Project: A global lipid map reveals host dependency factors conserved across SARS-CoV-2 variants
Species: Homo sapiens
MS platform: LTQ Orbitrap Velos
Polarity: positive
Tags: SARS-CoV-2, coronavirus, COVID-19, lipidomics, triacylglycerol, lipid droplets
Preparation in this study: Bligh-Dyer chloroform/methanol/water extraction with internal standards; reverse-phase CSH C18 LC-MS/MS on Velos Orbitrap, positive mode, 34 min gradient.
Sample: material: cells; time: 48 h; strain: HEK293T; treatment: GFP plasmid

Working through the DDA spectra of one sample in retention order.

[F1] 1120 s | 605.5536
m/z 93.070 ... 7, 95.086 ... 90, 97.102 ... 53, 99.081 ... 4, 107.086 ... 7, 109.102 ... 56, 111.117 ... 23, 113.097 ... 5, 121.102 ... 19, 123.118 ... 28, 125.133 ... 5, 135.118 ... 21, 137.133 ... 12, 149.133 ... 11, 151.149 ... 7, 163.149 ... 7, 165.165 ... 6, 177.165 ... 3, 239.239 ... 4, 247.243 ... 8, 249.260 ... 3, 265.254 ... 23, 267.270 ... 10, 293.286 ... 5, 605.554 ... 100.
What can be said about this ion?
Ion formula C39H73O4+; adduct and structure open. Class: Glycerolipids.
Peak assignments: 93.070 C7H9+; 95.086 C7H11+; 97.102 C7H13+; 99.081 C6H11O+; 107.086 C8H11+; 109.102 C8H13+; 111.117 C8H15+; 113.097 C7H13O+; 121.102 C9H13+; 123.118 C9H15+; 125.133 C9H17+; 135.118 C10H15+; 137.133 C10H17+; 149.133 C11H17+; 151.149 C11H19+; 163.149 C12H19+; 165.165 C12H21+; 239.239 C16H31O+; 247.243 C18H31+; 265.254 C18H33O+; 267.270 C18H35O+; 293.286 C20H37O+; 605.554 C39H73O4+ (precursor)

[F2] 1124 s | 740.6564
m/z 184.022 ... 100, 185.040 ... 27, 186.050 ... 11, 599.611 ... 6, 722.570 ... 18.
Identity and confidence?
No confident match or formula.

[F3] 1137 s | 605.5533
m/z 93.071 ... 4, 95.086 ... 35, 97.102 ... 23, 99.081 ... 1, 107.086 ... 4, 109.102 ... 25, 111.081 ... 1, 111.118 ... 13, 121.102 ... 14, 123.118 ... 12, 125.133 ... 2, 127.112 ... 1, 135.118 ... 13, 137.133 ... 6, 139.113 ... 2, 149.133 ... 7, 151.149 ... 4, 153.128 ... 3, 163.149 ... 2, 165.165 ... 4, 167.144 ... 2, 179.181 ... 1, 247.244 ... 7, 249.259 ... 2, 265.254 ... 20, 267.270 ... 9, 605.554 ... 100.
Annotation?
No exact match. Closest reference: DG 34:1 ([M+H-H2O]+ 577.5190), shifted by +28.0313 (+C2H4). That gives C39H73O4+. The scaffold is a hypothesis.
Peak assignments: 93.071 C7H9+; 95.086 C7H11+; 97.102 C7H13+; 99.081 C6H11O+; 107.086 C8H11+; 109.102 C8H13+; 111.081 C7H11O+; 111.118 C8H15+; 121.102 C9H13+; 123.118 C9H15+; 125.133 C9H17+; 127.112 C8H15O+; 135.118 C10H15+; 137.133 C10H17+; 139.113 C9H15O+; 149.133 C11H17+; 151.149 C11H19+; 163.149 C12H19+; 165.165 C12H21+; 179.181 C13H23+; 247.244 C18H31+; 265.254 C18H33O+; 267.270 C18H35O+; 605.554 C39H73O4+ (precursor)

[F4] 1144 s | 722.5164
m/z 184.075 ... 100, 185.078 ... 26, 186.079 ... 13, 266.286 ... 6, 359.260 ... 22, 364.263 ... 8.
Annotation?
Ion formula C41H73NO7P+; adduct and structure open. Class: Glycerophospholipids.
Peak assignments: 184.075 C5H15NO4P+; 266.286 C18H36N+; 359.260 C23H35O3+; 364.263 C18H39NO4P+

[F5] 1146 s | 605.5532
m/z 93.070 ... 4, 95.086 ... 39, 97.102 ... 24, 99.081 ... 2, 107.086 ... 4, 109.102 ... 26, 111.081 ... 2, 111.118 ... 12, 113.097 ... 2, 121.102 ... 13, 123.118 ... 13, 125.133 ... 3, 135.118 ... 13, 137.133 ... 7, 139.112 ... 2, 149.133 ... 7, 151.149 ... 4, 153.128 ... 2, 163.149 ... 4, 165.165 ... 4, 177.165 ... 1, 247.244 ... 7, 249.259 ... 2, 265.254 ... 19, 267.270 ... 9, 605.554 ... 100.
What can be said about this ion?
Ion formula C39H73O4+; adduct and structure open.
Peak assignments: 93.070 C7H9+; 95.086 C7H11+; 97.102 C7H13+; 99.081 C6H11O+; 107.086 C8H11+; 109.102 C8H13+; 111.081 C7H11O+; 111.118 C8H15+; 113.097 C7H13O+; 121.102 C9H13+; 123.118 C9H15+; 125.133 C9H17+; 135.118 C10H15+; 137.133 C10H17+; 139.112 C9H15O+; 149.133 C11H17+; 151.149 C11H19+; 153.128 C10H17O+; 163.149 C12H19+; 165.165 C12H21+; 247.244 C18H31+; 249.259 C18H33+; 265.254 C18H33O+; 267.270 C18H35O+; 605.554 C39H73O4+ (precursor)
